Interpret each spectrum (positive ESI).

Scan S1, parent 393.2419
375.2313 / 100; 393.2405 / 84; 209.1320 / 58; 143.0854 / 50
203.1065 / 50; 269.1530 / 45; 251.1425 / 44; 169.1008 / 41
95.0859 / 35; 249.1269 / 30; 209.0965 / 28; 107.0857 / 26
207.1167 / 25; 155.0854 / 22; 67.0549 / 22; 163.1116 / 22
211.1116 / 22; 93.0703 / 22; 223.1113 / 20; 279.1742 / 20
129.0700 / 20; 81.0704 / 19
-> The ion is C26H33O3+. (p = 0.98). Energy setting: 27.5.
Fragment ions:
- 393.2405: C26H33O3+ precursor
- 375.2313: C26H31O2+ (H2O lost)
- 279.1742: C20H23O+
- 269.1530: C18H21O2+
- 251.1425: C18H19O+
- 249.1269: C18H17O+
- 223.1113: C16H15O+
- 211.1116: C15H15O+
- 209.1320: C16H17+
- 209.0965: C15H13O+
- 207.1167: C16H15+
- 203.1065: C13H15O2+
- 169.1008: C13H13+
- 163.1116: C11H15O+
- 155.0854: C12H11+
- 143.0854: C11H11+
- 129.0700: C10H9+
- 107.0857: C8H11+
- 95.0859: C7H11+
- 93.0703: C7H9+
- 81.0704: C6H9+
- 67.0549: C5H7+

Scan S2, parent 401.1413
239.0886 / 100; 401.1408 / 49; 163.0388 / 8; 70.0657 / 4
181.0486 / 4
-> Ion C16H26NaO10+, likely [M+Na]+ of C16H26O10; structure open. (p = 0.94). Energy setting: 27.5.
Fragment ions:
- 401.1408: C16H26NaO10+ precursor
- 239.0886: C10H16NaO5+
- 181.0486: C9H9O4+
- 163.0388: C9H7O3+

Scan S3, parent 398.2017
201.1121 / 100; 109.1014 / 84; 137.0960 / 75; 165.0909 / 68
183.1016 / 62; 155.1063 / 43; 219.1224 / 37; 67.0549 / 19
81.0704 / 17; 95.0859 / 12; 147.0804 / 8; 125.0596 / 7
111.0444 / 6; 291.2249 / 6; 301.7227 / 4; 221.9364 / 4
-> Ion C16H32NO10+, likely [M+NH4]+ of C16H28O10; structure open. (p = 0.97). Energy setting: 27.5.
Fragment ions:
- 219.1224: C10H19O5+
- 201.1121: C10H17O4+
- 183.1016: C10H15O3+
- 165.0909: C10H13O2+
- 155.1063: C9H15O2+
- 147.0804: C10H11O+
- 137.0960: C9H13O+
- 125.0596: C7H9O2+
- 111.0444: C6H7O2+
- 109.1014: C8H13+
- 95.0859: C7H11+
- 81.0704: C6H9+
- 67.0549: C5H7+

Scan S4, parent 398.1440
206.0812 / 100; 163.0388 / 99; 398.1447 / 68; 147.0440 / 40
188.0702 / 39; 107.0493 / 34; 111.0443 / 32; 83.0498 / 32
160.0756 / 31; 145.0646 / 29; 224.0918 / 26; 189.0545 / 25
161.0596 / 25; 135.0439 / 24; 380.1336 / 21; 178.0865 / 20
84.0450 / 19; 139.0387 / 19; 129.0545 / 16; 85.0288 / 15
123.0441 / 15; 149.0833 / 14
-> The ion is C18H24NO9+. (p = 0.99). Energy setting: 27.5.
Fragment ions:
- 398.1447: C18H24NO9+ precursor
- 380.1336: C18H22NO8+ (H2O lost)
- 224.0918: C11H14NO4+
- 206.0812: C11H12NO3+
- 189.0545: C11H9O3+
- 188.0702: C11H10NO2+
- 178.0865: C10H12NO2+
- 163.0388: C9H7O3+
- 161.0596: C10H9O2+
- 160.0756: C10H10NO+
- 149.0833: C9H11NO+•
- 147.0440: C9H7O2+
- 145.0646: C10H9O+
- 139.0387: C7H7O3+
- 135.0439: C8H7O2+
- 129.0545: C6H9O3+
- 123.0441: C7H7O2+
- 111.0443: C6H7O2+
- 107.0493: C7H7O+
- 85.0288: C4H5O2+
- 84.0450: C4H6NO+
- 83.0498: C5H7O+

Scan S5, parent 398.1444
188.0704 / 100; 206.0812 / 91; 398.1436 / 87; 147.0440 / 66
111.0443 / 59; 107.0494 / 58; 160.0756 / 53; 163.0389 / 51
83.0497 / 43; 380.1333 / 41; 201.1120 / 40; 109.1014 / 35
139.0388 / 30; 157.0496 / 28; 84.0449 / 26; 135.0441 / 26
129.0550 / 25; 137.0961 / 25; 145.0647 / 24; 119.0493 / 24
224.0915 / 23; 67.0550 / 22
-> The ion is C18H24NO9+. (p = 0.99). Energy setting: 27.5.
Fragment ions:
- 398.1436: C18H24NO9+ precursor
- 380.1333: C18H22NO8+ (H2O lost)
- 224.0915: C11H14NO4+
- 206.0812: C11H12NO3+
- 201.1120: C10H17O4+
- 188.0704: C11H10NO2+
- 163.0389: C9H7O3+
- 160.0756: C10H10NO+
- 157.0496: C7H9O4+
- 147.0440: C9H7O2+
- 145.0647: C10H9O+
- 139.0388: C7H7O3+
- 137.0961: C9H13O+
- 135.0441: C8H7O2+
- 129.0550: C6H9O3+
- 119.0493: C8H7O+
- 111.0443: C6H7O2+
- 109.1014: C8H13+
- 107.0494: C7H7O+
- 84.0449: C4H6NO+
- 83.0497: C5H7O+
- 67.0550: C5H7+

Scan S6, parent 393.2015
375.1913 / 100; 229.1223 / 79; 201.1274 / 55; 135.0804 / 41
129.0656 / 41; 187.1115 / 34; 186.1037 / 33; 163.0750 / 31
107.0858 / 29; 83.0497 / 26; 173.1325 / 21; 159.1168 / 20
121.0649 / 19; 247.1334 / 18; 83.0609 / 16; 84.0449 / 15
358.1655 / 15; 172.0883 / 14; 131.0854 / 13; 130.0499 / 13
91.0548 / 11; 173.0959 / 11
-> Ion C20H29N2O6+, likely [M+H]+ of C20H28N2O6; structure open. (p = 0.95). Energy setting: 27.5.
Structure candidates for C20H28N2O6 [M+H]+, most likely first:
- 44% CC(C=CC1(O)C(C)=CC(=O)CC1(C)C)=CC(=O)NC(CCC(N)=O)C(=O)O
- 56% something else
Fragment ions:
- 375.1913: C20H27N2O5+ (H2O lost)
- 358.1655: C20H24NO5+ (H2O + NH3 lost)
- 247.1334: C15H19O3+
- 229.1223: C15H17O2+
- 201.1274: C14H17O+
- 187.1115: C13H15O+
- 186.1037: C13H14O+•
- 173.1325: C13H17+
- 173.0959: C12H13O+
- 172.0883: C12H12O+•
- 163.0750: C10H11O2+
- 159.1168: C12H15+
- 135.0804: C9H11O+
- 131.0854: C10H11+
- 130.0499: C5H8NO3+
- 129.0656: C5H9N2O2+
- 121.0649: C8H9O+
- 107.0858: C8H11+
- 91.0548: C7H7+
- 84.0449: C4H6NO+
- 83.0609: C4H7N2+
- 83.0497: C5H7O+

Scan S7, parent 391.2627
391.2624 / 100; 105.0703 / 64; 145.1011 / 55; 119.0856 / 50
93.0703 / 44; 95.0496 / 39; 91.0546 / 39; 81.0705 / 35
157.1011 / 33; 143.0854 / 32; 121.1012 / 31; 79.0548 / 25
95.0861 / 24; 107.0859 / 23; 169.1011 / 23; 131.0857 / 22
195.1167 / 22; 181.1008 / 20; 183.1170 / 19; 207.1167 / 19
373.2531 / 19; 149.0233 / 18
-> Formula only (level 4): ion C27H35O2+; adduct uncertain. Energy setting: 27.5.
Fragment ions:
- 391.2624: C27H35O2+ precursor
- 373.2531: C27H33O+ (H2O lost)
- 207.1167: C16H15+
- 195.1167: C15H15+
- 183.1170: C14H15+
- 181.1008: C14H13+
- 169.1011: C13H13+
- 157.1011: C12H13+
- 145.1011: C11H13+
- 143.0854: C11H11+
- 131.0857: C10H11+
- 121.1012: C9H13+
- 119.0856: C9H11+
- 107.0859: C8H11+
- 105.0703: C8H9+
- 95.0861: C7H11+
- 95.0496: C6H7O+
- 93.0703: C7H9+
- 91.0546: C7H7+
- 81.0705: C6H9+
- 79.0548: C6H7+

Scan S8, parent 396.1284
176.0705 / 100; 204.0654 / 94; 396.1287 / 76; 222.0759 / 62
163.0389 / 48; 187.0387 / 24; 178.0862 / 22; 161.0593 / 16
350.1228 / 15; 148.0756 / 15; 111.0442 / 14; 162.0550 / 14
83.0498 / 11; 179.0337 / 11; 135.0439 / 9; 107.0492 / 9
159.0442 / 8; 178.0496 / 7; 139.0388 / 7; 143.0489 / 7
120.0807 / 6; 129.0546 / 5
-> The ion is C18H22NO9+. (p = 0.97). Energy setting: 27.5.
Fragment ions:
- 396.1287: C18H22NO9+ precursor
- 350.1228: C17H20NO7+ (CH2O2 lost)
- 222.0759: C11H12NO4+
- 204.0654: C11H10NO3+
- 187.0387: C11H7O3+
- 179.0337: C9H7O4+
- 178.0862: C10H12NO2+
- 178.0496: C9H8NO3+
- 176.0705: C10H10NO2+
- 163.0389: C9H7O3+
- 162.0550: C9H8NO2+
- 161.0593: C10H9O2+
- 159.0442: C10H7O2+
- 148.0756: C9H10NO+
- 143.0489: C10H7O+
- 139.0388: C7H7O3+
- 135.0439: C8H7O2+
- 129.0546: C6H9O3+
- 120.0807: C8H10N+
- 111.0442: C6H7O2+
- 107.0492: C7H7O+
- 83.0498: C5H7O+

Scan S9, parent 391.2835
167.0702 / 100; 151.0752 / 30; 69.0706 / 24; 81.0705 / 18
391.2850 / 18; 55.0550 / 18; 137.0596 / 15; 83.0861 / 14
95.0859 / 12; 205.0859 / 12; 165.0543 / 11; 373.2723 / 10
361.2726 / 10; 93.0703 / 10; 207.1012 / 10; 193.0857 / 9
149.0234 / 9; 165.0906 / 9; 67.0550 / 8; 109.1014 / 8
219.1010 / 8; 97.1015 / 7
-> The ion is C24H39O4+. (p = 0.97). Energy setting: 27.5.
Fragment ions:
- 391.2850: C24H39O4+ precursor
- 361.2726: C23H37O3+ (CH2O lost)
- 219.1010: C13H15O3+
- 207.1012: C12H15O3+
- 205.0859: C12H13O3+
- 193.0857: C11H13O3+
- 167.0702: C9H11O3+
- 165.0906: C10H13O2+
- 165.0543: C9H9O3+
- 151.0752: C9H11O2+
- 149.0234: C8H5O3+
- 137.0596: C8H9O2+
- 109.1014: C8H13+
- 97.1015: C7H13+
- 95.0859: C7H11+
- 93.0703: C7H9+
- 83.0861: C6H11+
- 81.0705: C6H9+
- 69.0706: C5H9+
- 67.0550: C5H7+
- 55.0550: C4H7+

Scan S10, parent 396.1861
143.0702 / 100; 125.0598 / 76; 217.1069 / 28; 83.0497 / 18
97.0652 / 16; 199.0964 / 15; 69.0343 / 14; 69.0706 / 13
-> Ion C16H30NO10+, likely [M+NH4]+ of C16H26O10; structure open. (p = 0.95). Energy setting: 27.5.
Fragment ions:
- 217.1069: C10H17O5+
- 199.0964: C10H15O4+
- 143.0702: C7H11O3+
- 125.0598: C7H9O2+
- 97.0652: C6H9O+
- 83.0497: C5H7O+
- 69.0706: C5H9+
- 69.0343: C4H5O+

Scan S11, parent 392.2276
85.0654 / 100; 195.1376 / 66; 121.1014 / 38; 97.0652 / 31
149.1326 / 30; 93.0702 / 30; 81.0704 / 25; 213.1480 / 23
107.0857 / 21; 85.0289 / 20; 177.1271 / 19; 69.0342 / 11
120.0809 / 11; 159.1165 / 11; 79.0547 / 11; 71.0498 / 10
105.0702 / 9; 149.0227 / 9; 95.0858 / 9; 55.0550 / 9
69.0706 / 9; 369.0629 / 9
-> Ion C18H34NO8+, likely [M+NH4]+ of C18H30O8; structure open. (p = 0.99). Energy setting: 27.5.
Fragment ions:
- 213.1480: C12H21O3+
- 195.1376: C12H19O2+
- 177.1271: C12H17O+
- 159.1165: C12H15+
- 149.1326: C11H17+
- 149.0227: C8H5O3+
- 121.1014: C9H13+
- 107.0857: C8H11+
- 105.0702: C8H9+
- 97.0652: C6H9O+
- 95.0858: C7H11+
- 93.0702: C7H9+
- 85.0654: C5H9O+
- 85.0289: C4H5O2+
- 81.0704: C6H9+
- 79.0547: C6H7+
- 71.0498: C4H7O+
- 69.0706: C5H9+
- 69.0342: C4H5O+
- 55.0550: C4H7+

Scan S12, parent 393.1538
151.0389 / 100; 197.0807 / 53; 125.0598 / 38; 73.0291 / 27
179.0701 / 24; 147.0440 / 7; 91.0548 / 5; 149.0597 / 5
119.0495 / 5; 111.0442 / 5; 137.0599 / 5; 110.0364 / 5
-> The ion is C20H25O8+. (p = 1.00). Energy setting: 27.5.
Fragment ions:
- 197.0807: C10H13O4+
- 179.0701: C10H11O3+
- 151.0389: C8H7O3+
- 149.0597: C9H9O2+
- 147.0440: C9H7O2+
- 137.0599: C8H9O2+
- 125.0598: C7H9O2+
- 119.0495: C8H7O+
- 111.0442: C6H7O2+
- 91.0548: C7H7+
- 73.0291: C3H5O2+

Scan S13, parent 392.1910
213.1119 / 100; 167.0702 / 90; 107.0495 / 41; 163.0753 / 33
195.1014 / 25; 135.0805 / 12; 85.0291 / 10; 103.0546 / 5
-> Level 3: related to the [M+NH4]+ ion of Dihydroconiferin, COc1cc(CCCO)ccc1OC1OC(CO)C(O)C(O)C1O, with +CH2O (+30.0106 Da). 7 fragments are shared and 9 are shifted. Formula C17H26O9, [M+NH4]+. The link is tentative. Energy setting: 27.5.
Fragment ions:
- 213.1119: C11H17O4+
- 195.1014: C11H15O3+
- 167.0702: C9H11O3+
- 163.0753: C10H11O2+
- 135.0805: C9H11O+
- 103.0546: C8H7+
- 85.0291: C4H5O2+

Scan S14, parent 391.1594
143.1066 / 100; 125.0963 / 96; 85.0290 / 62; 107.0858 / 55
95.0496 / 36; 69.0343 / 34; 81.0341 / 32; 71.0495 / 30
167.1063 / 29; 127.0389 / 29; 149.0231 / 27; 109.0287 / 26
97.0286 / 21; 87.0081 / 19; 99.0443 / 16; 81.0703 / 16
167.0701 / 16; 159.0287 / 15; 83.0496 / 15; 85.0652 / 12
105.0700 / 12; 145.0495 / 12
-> The ion is C17H27O10+. (p = 0.99). Energy setting: 27.5.
Fragment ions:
- 167.1063: C10H15O2+
- 167.0701: C9H11O3+
- 159.0287: C6H7O5+
- 149.0231: C8H5O3+
- 145.0495: C6H9O4+
- 143.1066: C8H15O2+
- 127.0389: C6H7O3+
- 125.0963: C8H13O+
- 109.0287: C6H5O2+
- 107.0858: C8H11+
- 105.0700: C8H9+
- 99.0443: C5H7O2+
- 97.0286: C5H5O2+
- 95.0496: C6H7O+
- 87.0081: C3H3O3+
- 85.0652: C5H9O+
- 85.0290: C4H5O2+
- 83.0496: C5H7O+
- 81.0703: C6H9+
- 81.0341: C5H5O+
- 71.0495: C4H7O+
- 69.0343: C4H5O+

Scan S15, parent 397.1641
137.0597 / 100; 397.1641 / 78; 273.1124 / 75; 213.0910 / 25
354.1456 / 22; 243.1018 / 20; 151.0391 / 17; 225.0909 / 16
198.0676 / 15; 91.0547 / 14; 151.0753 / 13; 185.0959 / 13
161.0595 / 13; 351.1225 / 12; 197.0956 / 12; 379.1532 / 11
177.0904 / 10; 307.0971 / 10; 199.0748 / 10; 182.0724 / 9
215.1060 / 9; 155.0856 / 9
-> The ion is C23H25O6+. (p = 0.98). Energy setting: 27.5.
Fragment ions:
- 397.1641: C23H25O6+ precursor
- 379.1532: C23H23O5+ (H2O lost)
- 354.1456: C21H22O5+•
- 351.1225: C21H19O5+ (C2H6O lost)
- 307.0971: C19H15O4+ (C4H10O2 lost)
- 273.1124: C16H17O4+
- 243.1018: C15H15O3+
- 225.0909: C15H13O2+
- 215.1060: C14H15O2+
- 213.0910: C14H13O2+
- 199.0748: C13H11O2+
- 198.0676: C13H10O2+•
- 197.0956: C14H13O+
- 185.0959: C13H13O+
- 177.0904: C11H13O2+
- 161.0595: C10H9O2+
- 155.0856: C12H11+
- 151.0753: C9H11O2+
- 151.0391: C8H7O3+
- 137.0597: C8H9O2+
- 91.0547: C7H7+

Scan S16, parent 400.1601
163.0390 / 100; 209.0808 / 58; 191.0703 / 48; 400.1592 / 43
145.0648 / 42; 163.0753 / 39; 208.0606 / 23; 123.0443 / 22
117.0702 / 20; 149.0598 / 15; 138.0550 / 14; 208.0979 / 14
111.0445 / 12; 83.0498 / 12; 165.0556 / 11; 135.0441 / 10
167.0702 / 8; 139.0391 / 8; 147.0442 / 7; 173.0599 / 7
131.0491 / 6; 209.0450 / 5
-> The ion is C18H26NO9+. (p = 0.94). Energy setting: 27.5.
Fragment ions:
- 400.1592: C18H26NO9+ precursor
- 209.0808: C11H13O4+
- 209.0450: C10H9O5+
- 208.0606: C10H10NO4+
- 191.0703: C11H11O3+
- 173.0599: C11H9O2+
- 167.0702: C9H11O3+
- 165.0556: C9H9O3+
- 163.0753: C10H11O2+
- 163.0390: C9H7O3+
- 149.0598: C9H9O2+
- 147.0442: C9H7O2+
- 145.0648: C10H9O+
- 139.0391: C7H7O3+
- 138.0550: C7H8NO2+
- 135.0441: C8H7O2+
- 131.0491: C9H7O+
- 123.0443: C7H7O2+
- 117.0702: C9H9+
- 111.0445: C6H7O2+
- 83.0498: C5H7O+

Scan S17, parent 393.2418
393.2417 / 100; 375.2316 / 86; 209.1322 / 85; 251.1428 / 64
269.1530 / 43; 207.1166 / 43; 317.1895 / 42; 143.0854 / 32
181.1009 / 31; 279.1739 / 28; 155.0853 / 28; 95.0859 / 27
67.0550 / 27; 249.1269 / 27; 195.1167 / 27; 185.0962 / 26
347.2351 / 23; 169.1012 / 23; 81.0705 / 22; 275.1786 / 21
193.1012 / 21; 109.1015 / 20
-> The ion is C26H33O3+. (p = 0.98). Energy setting: 27.5.
Fragment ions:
- 393.2417: C26H33O3+ precursor
- 375.2316: C26H31O2+ (H2O lost)
- 317.1895: C23H25O+ (C3H8O2 lost)
- 279.1739: C20H23O+
- 275.1786: C21H23+
- 269.1530: C18H21O2+
- 251.1428: C18H19O+
- 249.1269: C18H17O+
- 209.1322: C16H17+
- 207.1166: C16H15+
- 195.1167: C15H15+
- 193.1012: C15H13+
- 185.0962: C13H13O+
- 181.1009: C14H13+
- 169.1012: C13H13+
- 155.0853: C12H11+
- 143.0854: C11H11+
- 109.1015: C8H13+
- 95.0859: C7H11+
- 81.0705: C6H9+
- 67.0550: C5H7+

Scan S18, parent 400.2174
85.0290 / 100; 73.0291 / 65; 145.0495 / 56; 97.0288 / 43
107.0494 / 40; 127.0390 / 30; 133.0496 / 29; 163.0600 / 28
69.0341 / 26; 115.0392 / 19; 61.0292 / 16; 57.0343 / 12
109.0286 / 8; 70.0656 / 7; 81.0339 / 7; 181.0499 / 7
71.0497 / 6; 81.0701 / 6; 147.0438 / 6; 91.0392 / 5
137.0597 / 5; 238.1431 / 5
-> Ion C16H34NO10+, likely [M+NH4]+ of C16H30O10; structure open. Class: Fatty Acyls. (p = 0.97). Energy setting: 27.5.
Structure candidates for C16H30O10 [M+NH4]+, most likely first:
- 10% CC(C)CCOC1OC(COC2OCC(O)C(O)C2O)C(O)C(O)C1O
- 8% CCCCCOC1OC(COC2OCC(O)C(O)C2O)C(O)C(O)C1O (in silico)
- 82% something else
Fragment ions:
- 238.1431: C13H20NO3+
- 181.0499: C9H9O4+
- 163.0600: C6H11O5+
- 147.0438: C9H7O2+
- 145.0495: C6H9O4+
- 137.0597: C8H9O2+
- 133.0496: C5H9O4+
- 127.0390: C6H7O3+
- 115.0392: C5H7O3+
- 109.0286: C6H5O2+
- 107.0494: C7H7O+
- 97.0288: C5H5O2+
- 91.0392: C3H7O3+
- 85.0290: C4H5O2+
- 81.0701: C6H9+
- 81.0339: C5H5O+
- 73.0291: C3H5O2+
- 71.0497: C4H7O+
- 69.0341: C4H5O+
- 61.0292: C2H5O2+
- 57.0343: C3H5O+

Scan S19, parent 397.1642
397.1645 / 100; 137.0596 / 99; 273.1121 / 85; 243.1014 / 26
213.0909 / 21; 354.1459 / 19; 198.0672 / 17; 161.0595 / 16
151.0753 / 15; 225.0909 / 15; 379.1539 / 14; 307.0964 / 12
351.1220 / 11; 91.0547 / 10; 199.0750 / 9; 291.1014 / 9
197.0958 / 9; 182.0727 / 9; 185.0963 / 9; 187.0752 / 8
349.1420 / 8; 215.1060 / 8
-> The ion is C23H25O6+. (p = 0.98). Energy setting: 27.5.
Fragment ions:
- 397.1645: C23H25O6+ precursor
- 379.1539: C23H23O5+ (H2O lost)
- 354.1459: C21H22O5+•
- 351.1220: C21H19O5+ (C2H6O lost)
- 307.0964: C19H15O4+ (C4H10O2 lost)
- 291.1014: C19H15O3+
- 273.1121: C16H17O4+
- 243.1014: C15H15O3+
- 225.0909: C15H13O2+
- 215.1060: C14H15O2+
- 213.0909: C14H13O2+
- 199.0750: C13H11O2+
- 198.0672: C13H10O2+•
- 197.0958: C14H13O+
- 187.0752: C12H11O2+
- 185.0963: C13H13O+
- 161.0595: C10H9O2+
- 151.0753: C9H11O2+
- 137.0596: C8H9O2+
- 91.0547: C7H7+

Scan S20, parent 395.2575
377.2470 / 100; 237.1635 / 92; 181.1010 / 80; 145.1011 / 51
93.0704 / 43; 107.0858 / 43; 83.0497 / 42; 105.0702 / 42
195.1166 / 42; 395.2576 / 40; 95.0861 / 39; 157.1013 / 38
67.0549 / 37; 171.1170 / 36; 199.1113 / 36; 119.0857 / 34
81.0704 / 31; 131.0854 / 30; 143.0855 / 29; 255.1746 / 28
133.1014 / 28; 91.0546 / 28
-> Tentative composition C26H35O3+. (p = 0.78). Energy setting: 27.5.
Fragment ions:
- 395.2576: C26H35O3+ precursor
- 377.2470: C26H33O2+ (H2O lost)
- 255.1746: C18H23O+
- 237.1635: C18H21+
- 199.1113: C14H15O+
- 195.1166: C15H15+
- 181.1010: C14H13+
- 171.1170: C13H15+
- 157.1013: C12H13+
- 145.1011: C11H13+
- 143.0855: C11H11+
- 133.1014: C10H13+
- 131.0854: C10H11+
- 119.0857: C9H11+
- 107.0858: C8H11+
- 105.0702: C8H9+
- 95.0861: C7H11+
- 93.0704: C7H9+
- 91.0546: C7H7+
- 83.0497: C5H7O+
- 81.0704: C6H9+
- 67.0549: C5H7+

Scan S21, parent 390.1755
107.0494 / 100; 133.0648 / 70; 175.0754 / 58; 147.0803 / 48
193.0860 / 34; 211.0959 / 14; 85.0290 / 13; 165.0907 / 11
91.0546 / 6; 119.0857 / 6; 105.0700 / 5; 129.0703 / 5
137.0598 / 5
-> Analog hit: Benzenepentanoic acid, beta-(hexopyranosyloxy)- | O=C(O)CC(CCc1ccccc1)OC1OC(CO)C(O)C(O)C1O | [M+NH4]+ | delta +15.9949 | +O. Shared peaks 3, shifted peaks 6. Ion C17H28NO9+, neutral C17H24O9. Most simply an extra oxygen (hydroxylated or oxidized form), position undetermined. The formula is firmer than the structure. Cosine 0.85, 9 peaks. Energy setting: 27.5.
Fragment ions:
- 211.0959: C11H15O4+
- 193.0860: C11H13O3+
- 175.0754: C11H11O2+
- 147.0803: C10H11O+
- 133.0648: C9H9O+
- 129.0703: C10H9+
- 107.0494: C7H7O+
- 91.0546: C7H7+
- 85.0290: C4H5O2+

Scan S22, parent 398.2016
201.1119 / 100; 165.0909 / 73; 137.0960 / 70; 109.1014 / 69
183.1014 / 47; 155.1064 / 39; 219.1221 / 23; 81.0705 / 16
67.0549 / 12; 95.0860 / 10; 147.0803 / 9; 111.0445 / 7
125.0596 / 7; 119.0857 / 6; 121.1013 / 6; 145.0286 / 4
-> The ion is C16H32NO10+. Class: Fatty Acyls. (p = 1.00). Energy setting: 27.5.
Fragment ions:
- 219.1221: C10H19O5+
- 201.1119: C10H17O4+
- 183.1014: C10H15O3+
- 165.0909: C10H13O2+
- 155.1064: C9H15O2+
- 147.0803: C10H11O+
- 145.0286: C9H5O2+
- 137.0960: C9H13O+
- 125.0596: C7H9O2+
- 121.1013: C9H13+
- 119.0857: C9H11+
- 111.0445: C6H7O2+
- 109.1014: C8H13+
- 95.0860: C7H11+
- 81.0705: C6H9+
- 67.0549: C5H7+

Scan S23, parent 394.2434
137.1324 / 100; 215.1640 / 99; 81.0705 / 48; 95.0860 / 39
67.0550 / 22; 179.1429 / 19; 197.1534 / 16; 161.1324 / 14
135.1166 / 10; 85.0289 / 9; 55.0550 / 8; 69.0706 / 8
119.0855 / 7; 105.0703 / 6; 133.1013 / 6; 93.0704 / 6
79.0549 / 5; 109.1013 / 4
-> Ion C18H36NO8+, likely [M+NH4]+ of C18H32O8; structure open. (p = 1.00). Energy setting: 27.5.
Fragment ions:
- 215.1640: C12H23O3+
- 197.1534: C12H21O2+
- 179.1429: C12H19O+
- 161.1324: C12H17+
- 137.1324: C10H17+
- 135.1166: C10H15+
- 133.1013: C10H13+
- 119.0855: C9H11+
- 109.1013: C8H13+
- 105.0703: C8H9+
- 95.0860: C7H11+
- 93.0704: C7H9+
- 85.0289: C4H5O2+
- 81.0705: C6H9+
- 79.0549: C6H7+
- 69.0706: C5H9+
- 67.0550: C5H7+
- 55.0550: C4H7+

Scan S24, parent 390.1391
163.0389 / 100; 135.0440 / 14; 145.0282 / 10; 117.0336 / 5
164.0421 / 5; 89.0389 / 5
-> Ion C16H24NO10+, likely [M+NH4]+ of C16H20O10; structure open. (p = 0.90). Energy setting: 27.5.
Fragment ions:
- 163.0389: C9H7O3+
- 145.0282: C9H5O2+
- 135.0440: C8H7O2+
- 117.0336: C8H5O+
- 89.0389: C7H5+

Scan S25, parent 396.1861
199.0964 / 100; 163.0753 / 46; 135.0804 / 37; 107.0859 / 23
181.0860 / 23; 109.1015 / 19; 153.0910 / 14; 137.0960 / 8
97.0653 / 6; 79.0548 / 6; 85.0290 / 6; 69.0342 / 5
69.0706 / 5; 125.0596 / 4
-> Level 3: related to the [M+NH4]+ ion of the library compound, CC1=C(COC2OC(CO)C(O)C(O)C2O)C(C(CO)C(=O)O)CC1, with +O (+15.9949 Da). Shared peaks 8, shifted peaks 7. Likely C16H26O10, observed as [M+NH4]+. The link is tentative. Energy setting: 27.5.
Fragment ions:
- 199.0964: C10H15O4+
- 181.0860: C10H13O3+
- 163.0753: C10H11O2+
- 153.0910: C9H13O2+
- 137.0960: C9H13O+
- 135.0804: C9H11O+
- 109.1015: C8H13+
- 107.0859: C8H11+
- 79.0548: C6H7+

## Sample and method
Study organism: Kadsura longipedunculata
Instrument: Q Exactive
Study: Reference metabolome of Kadsura longipedunculata, several tissues, redundant spectra removed
